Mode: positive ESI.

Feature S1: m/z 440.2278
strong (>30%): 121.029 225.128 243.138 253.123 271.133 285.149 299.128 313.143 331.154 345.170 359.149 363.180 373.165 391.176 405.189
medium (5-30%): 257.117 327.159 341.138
C22H34NO8+; most likely C22H30O8 as [M+NH4]+. No structure assigned. Confidence 0.97. Elutes at 9.1 min.
Peak assignments: m/z 121.029 C7H5O2+; m/z 225.128 C16H17O+; m/z 243.138 C16H19O2+; m/z 313.143 C19H21O4+; m/z 327.159 C20H23O4+; m/z 331.154 C19H23O5+; m/z 341.138 C20H21O5+ (C2H13NO3 lost); m/z 345.170 C20H25O5+ (C2H9NO3 lost); m/z 359.149 C20H23O6+ (C2H11NO2 lost); m/z 363.180 C20H27O6+ (C2H7NO2 lost); m/z 373.165 C21H25O6+ (CH9NO2 lost); m/z 391.176 C21H27O7+ (CH7NO lost)

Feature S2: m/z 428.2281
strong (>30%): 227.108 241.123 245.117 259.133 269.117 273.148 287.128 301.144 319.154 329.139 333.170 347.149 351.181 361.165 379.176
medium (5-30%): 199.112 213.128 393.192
C21H34NO8+; most likely C21H30O8 as [M+NH4]+. No structure assigned. Confidence 0.99. Elutes at 9.1 min.
Peak assignments: m/z 199.112 C14H15O+; m/z 213.128 C15H17O+; m/z 227.108 C15H15O2+; m/z 301.144 C18H21O4+; m/z 319.154 C18H23O5+; m/z 329.139 C19H21O5+ (C2H13NO3 lost); m/z 333.170 C19H25O5+ (C2H9NO3 lost); m/z 347.149 C19H23O6+ (C2H11NO2 lost); m/z 351.181 C19H27O6+ (C2H7NO2 lost); m/z 361.165 C20H25O6+ (CH9NO2 lost); m/z 379.176 C20H27O7+ (CH7NO lost); m/z 393.192 C21H29O7+ (H2O + NH3 lost)

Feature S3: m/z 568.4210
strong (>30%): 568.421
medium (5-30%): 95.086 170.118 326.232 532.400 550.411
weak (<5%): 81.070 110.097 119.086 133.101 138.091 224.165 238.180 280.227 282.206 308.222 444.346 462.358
Composition C32H58NO7+; not identified further. Confidence 0.99. Elutes at 9.2 min.
Peak assignments: m/z 81.070 C6H9+; m/z 95.086 C7H11+; m/z 110.097 C7H12N+; m/z 119.086 C9H11+; m/z 133.101 C10H13+; m/z 138.091 C8H12NO+; m/z 170.118 C9H16NO2+; m/z 224.165 C13H22NO2+; m/z 280.227 C17H30NO2+; m/z 282.206 C16H28NO3+; m/z 308.222 C18H30NO3+; m/z 326.232 C18H32NO4+; m/z 462.358 C28H48NO4+; m/z 532.400 C32H54NO5+ (2 H2O lost); m/z 550.411 C32H56NO6+ (H2O lost); m/z 568.421 C32H58NO7+ precursor

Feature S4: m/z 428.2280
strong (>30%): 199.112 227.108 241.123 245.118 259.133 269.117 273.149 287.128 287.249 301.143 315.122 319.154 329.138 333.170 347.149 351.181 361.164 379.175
C21H34NO8+; most likely C21H30O8 as [M+NH4]+. No structure assigned. Confidence 0.97. Elutes at 9.5 min.
Peak assignments: m/z 199.112 C14H15O+; m/z 227.108 C15H15O2+; m/z 301.143 C18H21O4+; m/z 315.122 C18H19O5+; m/z 319.154 C18H23O5+; m/z 329.138 C19H21O5+ (C2H13NO3 lost); m/z 333.170 C19H25O5+ (C2H9NO3 lost); m/z 347.149 C19H23O6+ (C2H11NO2 lost); m/z 351.181 C19H27O6+ (C2H7NO2 lost); m/z 361.164 C20H25O6+ (CH9NO2 lost); m/z 379.175 C20H27O7+ (CH7NO lost)

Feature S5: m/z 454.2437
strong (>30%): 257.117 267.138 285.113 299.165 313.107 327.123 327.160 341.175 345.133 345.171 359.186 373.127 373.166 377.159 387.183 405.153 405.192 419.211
C23H36NO8+; most likely C23H32O8 as [M+NH4]+. No structure assigned. Confidence 0.97. Elutes at 9.0 min.
Peak assignments: m/z 327.160 C20H23O4+; m/z 341.175 C21H25O4+; m/z 345.171 C20H25O5+; m/z 359.186 C21H27O5+ (C2H9NO3 lost); m/z 373.166 C21H25O6+ (C2H11NO2 lost); m/z 377.159 C20H25O7+ (C3H11NO lost); m/z 387.183 C22H27O6+ (CH9NO2 lost); m/z 405.192 C22H29O7+ (CH7NO lost)

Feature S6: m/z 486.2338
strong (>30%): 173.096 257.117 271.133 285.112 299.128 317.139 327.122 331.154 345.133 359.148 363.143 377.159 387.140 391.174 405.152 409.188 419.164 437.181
C23H36NO10+; most likely C23H32O10 as [M+NH4]+. No structure assigned. Confidence 0.93. Elutes at 9.0 min.
Peak assignments: m/z 173.096 C12H13O+; m/z 257.117 C16H17O3+; m/z 377.159 C20H25O7+; m/z 409.188 C21H29O8+ (C2H7NO2 lost); m/z 437.181 C22H29O9+ (CH7NO lost)

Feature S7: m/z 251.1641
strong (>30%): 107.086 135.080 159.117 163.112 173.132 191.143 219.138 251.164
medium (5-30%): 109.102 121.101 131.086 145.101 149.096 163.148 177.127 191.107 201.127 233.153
C15H23O3+; most likely C15H22O3 as [M+H]+. No structure assigned. Confidence 0.97. Elutes at 9.4 min.
Peak assignments: m/z 107.086 C8H11+; m/z 109.102 C8H13+; m/z 121.101 C9H13+; m/z 131.086 C10H11+; m/z 135.080 C9H11O+; m/z 145.101 C11H13+; m/z 149.096 C10H13O+; m/z 159.117 C12H15+ (C3H8O3 lost); m/z 163.112 C11H15O+ (C4H8O2 lost); m/z 163.148 C12H19+ (C3H4O3 lost); m/z 173.132 C13H17+ (C2H6O3 lost); m/z 177.127 C12H17O+ (C3H6O2 lost); m/z 191.107 C12H15O2+ (C3H8O lost); m/z 191.143 C13H19O+ (C2H4O2 lost); m/z 201.127 C14H17O+ (CH6O2 lost); m/z 219.138 C14H19O2+ (CH4O lost); m/z 233.153 C15H21O2+ (H2O lost); m/z 251.164 C15H23O3+ precursor

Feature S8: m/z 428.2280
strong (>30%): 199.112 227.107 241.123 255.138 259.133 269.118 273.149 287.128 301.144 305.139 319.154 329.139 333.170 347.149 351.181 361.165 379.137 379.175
C21H34NO8+; most likely C21H30O8 as [M+NH4]+. No structure assigned. Confidence 0.99. Elutes at 9.0 min.
Peak assignments: m/z 199.112 C14H15O+; m/z 227.107 C15H15O2+; m/z 301.144 C18H21O4+; m/z 319.154 C18H23O5+; m/z 329.139 C19H21O5+ (C2H13NO3 lost); m/z 333.170 C19H25O5+ (C2H9NO3 lost); m/z 347.149 C19H23O6+ (C2H11NO2 lost); m/z 351.181 C19H27O6+ (C2H7NO2 lost); m/z 361.165 C20H25O6+ (CH9NO2 lost); m/z 379.175 C20H27O7+ (CH7NO lost)

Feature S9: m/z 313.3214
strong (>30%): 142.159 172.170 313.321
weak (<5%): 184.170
C19H41N2O+; most likely C19H40N2O as [M+H]+. No structure assigned. Likely class: Carboxylic acids and derivatives. Confidence 1.00. Elutes at 9.5 min.
Possible structures for C19H40N2O [M+H]+ (probability): CCCCCCCCNCCC(=O)NCCCCCCCC (in silico): 0.10; something else: 0.90
Peak assignments: m/z 142.159 C9H20N+; m/z 172.170 C10H22NO+; m/z 313.321 C19H41N2O+ precursor

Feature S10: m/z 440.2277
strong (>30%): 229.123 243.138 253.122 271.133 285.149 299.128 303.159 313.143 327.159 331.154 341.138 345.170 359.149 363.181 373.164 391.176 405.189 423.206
C22H34NO8+; most likely C22H30O8 as [M+NH4]+. No structure assigned. Confidence 0.99. Elutes at 8.9 min.
Peak assignments: m/z 229.123 C15H17O2+; m/z 243.138 C16H19O2+; m/z 303.159 C18H23O4+; m/z 313.143 C19H21O4+; m/z 327.159 C20H23O4+; m/z 331.154 C19H23O5+; m/z 341.138 C20H21O5+ (C2H13NO3 lost); m/z 345.170 C20H25O5+ (C2H9NO3 lost); m/z 359.149 C20H23O6+ (C2H11NO2 lost); m/z 363.181 C20H27O6+ (C2H7NO2 lost); m/z 373.164 C21H25O6+ (CH9NO2 lost); m/z 391.176 C21H27O7+ (CH7NO lost)

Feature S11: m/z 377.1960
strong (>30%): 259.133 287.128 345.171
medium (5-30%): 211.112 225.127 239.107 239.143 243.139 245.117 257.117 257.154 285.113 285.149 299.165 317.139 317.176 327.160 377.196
Composition C21H29O6+; not identified further. Confidence 1.00. Elutes at 9.1 min.
Peak assignments: m/z 211.112 C15H15O+; m/z 225.127 C16H17O+; m/z 239.143 C17H19O+; m/z 243.139 C16H19O2+; m/z 245.117 C15H17O3+; m/z 257.117 C16H17O3+; m/z 257.154 C17H21O2+; m/z 259.133 C16H19O3+; m/z 285.149 C18H21O3+ (C3H8O3 lost); m/z 287.128 C17H19O4+ (C4H10O2 lost); m/z 299.165 C19H23O3+ (C2H6O3 lost); m/z 317.139 C18H21O5+ (C3H8O lost); m/z 317.176 C19H25O4+ (C2H4O2 lost); m/z 327.160 C20H23O4+ (CH6O2 lost); m/z 345.171 C20H25O5+ (CH4O lost); m/z 377.196 C21H29O6+ precursor

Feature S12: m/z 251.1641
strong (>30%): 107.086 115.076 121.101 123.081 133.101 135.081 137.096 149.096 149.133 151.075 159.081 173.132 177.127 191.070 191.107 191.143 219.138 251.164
C15H23O3+; most likely C15H22O3 as [M+H]+. No structure assigned. Confidence 0.85. Elutes at 9.1 min.
Peak assignments: m/z 107.086 C8H11+; m/z 115.076 C6H11O2+; m/z 121.101 C9H13+; m/z 123.081 C8H11O+; m/z 133.101 C10H13+; m/z 135.081 C9H11O+; m/z 137.096 C9H13O+; m/z 149.096 C10H13O+; m/z 149.133 C11H17+; m/z 151.075 C9H11O2+; m/z 173.132 C13H17+ (C2H6O3 lost); m/z 177.127 C12H17O+ (C3H6O2 lost); m/z 191.107 C12H15O2+ (C3H8O lost); m/z 191.143 C13H19O+ (C2H4O2 lost); m/z 251.164 C15H23O3+ precursor

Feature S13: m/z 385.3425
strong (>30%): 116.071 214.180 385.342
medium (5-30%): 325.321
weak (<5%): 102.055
C22H45N2O3+; most likely C22H44N2O3 as [M+H]+. No structure assigned. Likely class: Organonitrogen compounds. Confidence 0.99. Elutes at 9.4 min.
Peak assignments: m/z 116.071 C5H10NO2+; m/z 214.180 C12H24NO2+; m/z 385.342 C22H45N2O3+ precursor

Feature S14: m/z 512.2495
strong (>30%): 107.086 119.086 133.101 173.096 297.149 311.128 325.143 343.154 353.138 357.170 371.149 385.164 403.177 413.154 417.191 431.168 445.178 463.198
C25H38NO10+; most likely C25H34O10 as [M+NH4]+. No structure assigned. Confidence 0.95. Elutes at 9.2 min.
Peak assignments: m/z 107.086 C8H11+; m/z 119.086 C9H11+; m/z 133.101 C10H13+; m/z 173.096 C12H13O+; m/z 385.164 C22H25O6+; m/z 403.177 C22H27O7+; m/z 417.191 C23H29O7+ (C2H9NO3 lost); m/z 463.198 C24H31O9+ (CH7NO lost)

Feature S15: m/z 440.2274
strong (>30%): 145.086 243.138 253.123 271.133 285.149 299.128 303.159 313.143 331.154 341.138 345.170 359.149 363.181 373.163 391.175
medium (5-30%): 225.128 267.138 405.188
C22H34NO8+; most likely C22H30O8 as [M+NH4]+. No structure assigned. Confidence 0.97. Elutes at 9.3 min.
Peak assignments: m/z 145.086 C7H13O3+; m/z 225.128 C16H17O+; m/z 243.138 C16H19O2+; m/z 303.159 C18H23O4+; m/z 313.143 C19H21O4+; m/z 331.154 C19H23O5+; m/z 341.138 C20H21O5+ (C2H13NO3 lost); m/z 345.170 C20H25O5+ (C2H9NO3 lost); m/z 359.149 C20H23O6+ (C2H11NO2 lost); m/z 363.181 C20H27O6+ (C2H7NO2 lost); m/z 391.175 C21H27O7+ (CH7NO lost)

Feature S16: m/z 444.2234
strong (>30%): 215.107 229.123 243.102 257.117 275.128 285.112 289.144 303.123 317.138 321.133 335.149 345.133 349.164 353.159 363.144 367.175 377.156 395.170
Composition C21H34NO9+; not identified further. Confidence 1.00. Elutes at 9.0 min.
Peak assignments: m/z 215.107 C14H15O2+; m/z 229.123 C15H17O2+; m/z 243.102 C15H15O3+; m/z 317.138 C18H21O5+; m/z 335.149 C18H23O6+; m/z 345.133 C19H21O6+ (C2H13NO3 lost); m/z 349.164 C19H25O6+ (C2H9NO3 lost); m/z 353.159 C18H25O7+ (C3H9NO2 lost); m/z 363.144 C19H23O7+ (C2H11NO2 lost); m/z 367.175 C19H27O7+ (C2H7NO2 lost); m/z 395.170 C20H27O8+ (CH7NO lost)

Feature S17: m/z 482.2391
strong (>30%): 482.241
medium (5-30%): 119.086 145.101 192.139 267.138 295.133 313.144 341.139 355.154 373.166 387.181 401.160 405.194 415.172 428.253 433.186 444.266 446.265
Composition C24H36NO9+; not identified further. Confidence 0.91. Elutes at 9.1 min.
Peak assignments: m/z 119.086 C9H11+; m/z 145.101 C11H13+; m/z 192.139 C12H18NO+; m/z 355.154 C21H23O5+; m/z 373.166 C21H25O6+; m/z 387.181 C22H27O6+ (C2H9NO3 lost); m/z 401.160 C22H25O7+ (C2H11NO2 lost); m/z 433.186 C23H29O8+ (CH7NO lost); m/z 482.241 C24H36NO9+ precursor

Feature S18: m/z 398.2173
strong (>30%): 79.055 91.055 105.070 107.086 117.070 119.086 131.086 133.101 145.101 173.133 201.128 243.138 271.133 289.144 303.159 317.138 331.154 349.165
C20H32NO7+; most likely C20H28O7 as [M+NH4]+. No structure assigned. Confidence 0.98. Elutes at 9.0 min.
Peak assignments: m/z 79.055 C6H7+; m/z 91.055 C7H7+; m/z 105.070 C8H9+; m/z 107.086 C8H11+; m/z 117.070 C9H9+; m/z 119.086 C9H11+; m/z 131.086 C10H11+; m/z 133.101 C10H13+; m/z 145.101 C11H13+; m/z 173.133 C13H17+; m/z 201.128 C14H17O+; m/z 271.133 C17H19O3+; m/z 289.144 C17H21O4+; m/z 303.159 C18H23O4+ (C2H9NO3 lost); m/z 317.138 C18H21O5+ (C2H11NO2 lost); m/z 331.154 C19H23O5+ (CH9NO2 lost); m/z 349.165 C19H25O6+ (CH7NO lost)

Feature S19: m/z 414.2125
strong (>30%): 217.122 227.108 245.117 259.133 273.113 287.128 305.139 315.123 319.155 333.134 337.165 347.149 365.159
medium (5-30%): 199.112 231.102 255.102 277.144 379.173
C20H32NO8+; most likely C20H28O8 as [M+NH4]+. No structure assigned. Confidence 0.97. Elutes at 9.0 min.
Peak assignments: m/z 199.112 C14H15O+; m/z 217.122 C14H17O2+; m/z 227.108 C15H15O2+; m/z 277.144 C16H21O4+; m/z 287.128 C17H19O4+; m/z 305.139 C17H21O5+; m/z 315.123 C18H19O5+ (C2H13NO3 lost); m/z 319.155 C18H23O5+ (C2H9NO3 lost); m/z 333.134 C18H21O6+ (C2H11NO2 lost); m/z 337.165 C18H25O6+ (C2H7NO2 lost); m/z 347.149 C19H23O6+ (CH9NO2 lost); m/z 365.159 C19H25O7+ (CH7NO lost)

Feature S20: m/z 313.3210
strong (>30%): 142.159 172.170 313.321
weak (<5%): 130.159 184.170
C19H41N2O+; most likely C19H40N2O as [M+H]+. No structure assigned. Likely class: Carboxylic acids and derivatives. Confidence 1.00. Elutes at 9.5 min.
Possible structures for C19H40N2O [M+H]+ (probability): CCCCCCCCNCCC(=O)NCCCCCCCC (in silico): 0.10; something else: 0.90
Peak assignments: m/z 142.159 C9H20N+; m/z 172.170 C10H22NO+; m/z 184.170 C11H22NO+; m/z 313.321 C19H41N2O+ precursor

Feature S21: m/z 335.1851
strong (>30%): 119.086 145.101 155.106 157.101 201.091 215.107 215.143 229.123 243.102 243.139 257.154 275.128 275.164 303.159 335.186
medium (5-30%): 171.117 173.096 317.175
Composition C19H27O5+; not identified further. Confidence 1.00. Elutes at 9.3 min.
Peak assignments: m/z 119.086 C9H11+; m/z 145.101 C11H13+; m/z 155.106 C9H15O2+; m/z 157.101 C12H13+; m/z 171.117 C13H15+; m/z 173.096 C12H13O+; m/z 201.091 C13H13O2+; m/z 215.107 C14H15O2+; m/z 215.143 C15H19O+; m/z 229.123 C15H17O2+; m/z 243.139 C16H19O2+ (C3H8O3 lost); m/z 257.154 C17H21O2+ (C2H6O3 lost); m/z 275.128 C16H19O4+ (C3H8O lost); m/z 275.164 C17H23O3+ (C2H4O2 lost); m/z 303.159 C18H23O4+ (CH4O lost); m/z 317.175 C19H25O4+ (H2O lost); m/z 335.186 C19H27O5+ precursor

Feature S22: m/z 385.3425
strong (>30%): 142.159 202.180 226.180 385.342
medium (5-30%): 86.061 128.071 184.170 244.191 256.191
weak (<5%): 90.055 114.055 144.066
C22H45N2O3+; most likely C22H44N2O3 as [M+H]+. No structure assigned. Confidence 0.93. Elutes at 9.3 min.
Peak assignments: m/z 86.061 C4H8NO+; m/z 90.055 C3H8NO2+; m/z 128.071 C6H10NO2+; m/z 142.159 C9H20N+; m/z 144.066 C6H10NO3+; m/z 184.170 C11H22NO+; m/z 202.180 C11H24NO2+; m/z 226.180 C13H24NO2+; m/z 244.191 C13H26NO3+; m/z 256.191 C14H26NO3+; m/z 385.342 C22H45N2O3+ precursor

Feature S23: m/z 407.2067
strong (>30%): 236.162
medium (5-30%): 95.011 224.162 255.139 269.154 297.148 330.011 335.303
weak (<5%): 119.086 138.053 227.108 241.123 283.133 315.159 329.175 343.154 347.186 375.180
C22H31O7+; most likely C22H30O7 as [M+H]+. No structure assigned. Confidence 0.86. Elutes at 9.4 min.
Peak assignments: m/z 241.123 C16H17O2+; m/z 255.139 C17H19O2+; m/z 269.154 C18H21O2+; m/z 297.148 C19H21O3+; m/z 315.159 C19H23O4+ (C3H8O3 lost); m/z 329.175 C20H25O4+ (C2H6O3 lost); m/z 343.154 C20H23O5+ (C2H8O2 lost); m/z 375.180 C21H27O6+ (CH4O lost)

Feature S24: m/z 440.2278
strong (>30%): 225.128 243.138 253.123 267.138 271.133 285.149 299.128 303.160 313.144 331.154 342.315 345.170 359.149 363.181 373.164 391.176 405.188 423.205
C22H34NO8+; most likely C22H30O8 as [M+NH4]+. No structure assigned. Confidence 0.97. Elutes at 9.2 min.
Peak assignments: m/z 225.128 C16H17O+; m/z 243.138 C16H19O2+; m/z 303.160 C18H23O4+; m/z 313.144 C19H21O4+; m/z 331.154 C19H23O5+; m/z 345.170 C20H25O5+ (C2H9NO3 lost); m/z 359.149 C20H23O6+ (C2H11NO2 lost); m/z 363.181 C20H27O6+ (C2H7NO2 lost); m/z 373.164 C21H25O6+ (CH9NO2 lost); m/z 391.176 C21H27O7+ (CH7NO lost); m/z 423.205 C22H31O8+ (NH3 lost)

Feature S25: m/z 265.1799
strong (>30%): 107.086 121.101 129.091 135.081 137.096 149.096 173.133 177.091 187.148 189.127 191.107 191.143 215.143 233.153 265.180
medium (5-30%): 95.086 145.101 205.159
Composition C16H25O3+; not identified further. Confidence 1.00. Elutes at 9.6 min.
Peak assignments: m/z 95.086 C7H11+; m/z 107.086 C8H11+; m/z 121.101 C9H13+; m/z 129.091 C7H13O2+; m/z 135.081 C9H11O+; m/z 137.096 C9H13O+; m/z 145.101 C11H13+; m/z 149.096 C10H13O+; m/z 173.133 C13H17+ (C3H8O3 lost); m/z 177.091 C11H13O2+ (C5H12O lost); m/z 187.148 C14H19+ (C2H6O3 lost); m/z 189.127 C13H17O+ (C3H8O2 lost); m/z 191.107 C12H15O2+ (C4H10O lost); m/z 191.143 C13H19O+ (C3H6O2 lost); m/z 205.159 C14H21O+ (C2H4O2 lost); m/z 215.143 C15H19O+ (CH6O2 lost); m/z 233.153 C15H21O2+ (CH4O lost); m/z 265.180 C16H25O3+ precursor

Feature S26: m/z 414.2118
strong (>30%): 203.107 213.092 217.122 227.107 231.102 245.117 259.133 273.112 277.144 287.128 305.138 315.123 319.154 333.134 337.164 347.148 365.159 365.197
C20H32NO8+; most likely C20H28O8 as [M+NH4]+. No structure assigned. Confidence 0.96. Elutes at 9.2 min.
Peak assignments: m/z 203.107 C13H15O2+; m/z 213.092 C14H13O2+; m/z 217.122 C14H17O2+; m/z 227.107 C15H15O2+; m/z 277.144 C16H21O4+; m/z 287.128 C17H19O4+; m/z 305.138 C17H21O5+; m/z 315.123 C18H19O5+ (C2H13NO3 lost); m/z 319.154 C18H23O5+ (C2H9NO3 lost); m/z 333.134 C18H21O6+ (C2H11NO2 lost); m/z 337.164 C18H25O6+ (C2H7NO2 lost); m/z 365.159 C19H25O7+ (CH7NO lost)

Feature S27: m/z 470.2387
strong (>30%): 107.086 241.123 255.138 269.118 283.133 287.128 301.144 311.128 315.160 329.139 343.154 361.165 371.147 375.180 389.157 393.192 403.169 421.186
C23H36NO9+; most likely C23H32O9 as [M+NH4]+. No structure assigned. Confidence 0.96. Elutes at 9.4 min.
Peak assignments: m/z 107.086 C8H11+; m/z 241.123 C16H17O2+; m/z 343.154 C20H23O5+; m/z 361.165 C20H25O6+; m/z 375.180 C21H27O6+ (C2H9NO3 lost); m/z 393.192 C21H29O7+ (C2H7NO2 lost); m/z 421.186 C22H29O8+ (CH7NO lost)

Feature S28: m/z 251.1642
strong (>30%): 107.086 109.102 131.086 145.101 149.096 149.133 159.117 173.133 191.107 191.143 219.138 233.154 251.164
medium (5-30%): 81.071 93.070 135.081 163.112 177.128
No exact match. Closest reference: artemisinin, CC1CCC2C(C)C(=O)OC3OC4(C)CCC1C32OO4 ([M+H-H2O]+ 265.1434), shifted by -13.9793 (+H2 -O). 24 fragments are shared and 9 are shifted. Ion formula C15H23O3+. The formula is firmer than the structure. Elutes at 9.0 min.
Peak assignments: m/z 81.071 C6H9+; m/z 93.070 C7H9+; m/z 107.086 C8H11+; m/z 109.102 C8H13+; m/z 131.086 C10H11+; m/z 135.081 C9H11O+; m/z 145.101 C11H13+; m/z 149.096 C10H13O+; m/z 149.133 C11H17+; m/z 159.117 C12H15+ (C3H8O3 lost); m/z 163.112 C11H15O+ (C4H8O2 lost); m/z 173.133 C13H17+ (C2H6O3 lost); m/z 177.128 C12H17O+ (C3H6O2 lost); m/z 191.107 C12H15O2+ (C3H8O lost); m/z 191.143 C13H19O+ (C2H4O2 lost); m/z 233.154 C15H21O2+ (H2O lost); m/z 251.164 C15H23O3+ precursor

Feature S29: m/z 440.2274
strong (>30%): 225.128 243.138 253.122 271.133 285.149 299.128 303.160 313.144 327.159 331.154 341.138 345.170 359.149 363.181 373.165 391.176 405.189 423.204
Composition C22H34NO8+; not identified further. Confidence 1.00. Elutes at 9.0 min.
Peak assignments: m/z 225.128 C16H17O+; m/z 243.138 C16H19O2+; m/z 303.160 C18H23O4+; m/z 313.144 C19H21O4+; m/z 327.159 C20H23O4+; m/z 331.154 C19H23O5+; m/z 341.138 C20H21O5+ (C2H13NO3 lost); m/z 345.170 C20H25O5+ (C2H9NO3 lost); m/z 359.149 C20H23O6+ (C2H11NO2 lost); m/z 363.181 C20H27O6+ (C2H7NO2 lost); m/z 373.165 C21H25O6+ (CH9NO2 lost); m/z 391.176 C21H27O7+ (CH7NO lost); m/z 423.204 C22H31O8+ (NH3 lost)

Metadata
Source given for the study: environmental samples
Instrument: Q Exactive
Preparation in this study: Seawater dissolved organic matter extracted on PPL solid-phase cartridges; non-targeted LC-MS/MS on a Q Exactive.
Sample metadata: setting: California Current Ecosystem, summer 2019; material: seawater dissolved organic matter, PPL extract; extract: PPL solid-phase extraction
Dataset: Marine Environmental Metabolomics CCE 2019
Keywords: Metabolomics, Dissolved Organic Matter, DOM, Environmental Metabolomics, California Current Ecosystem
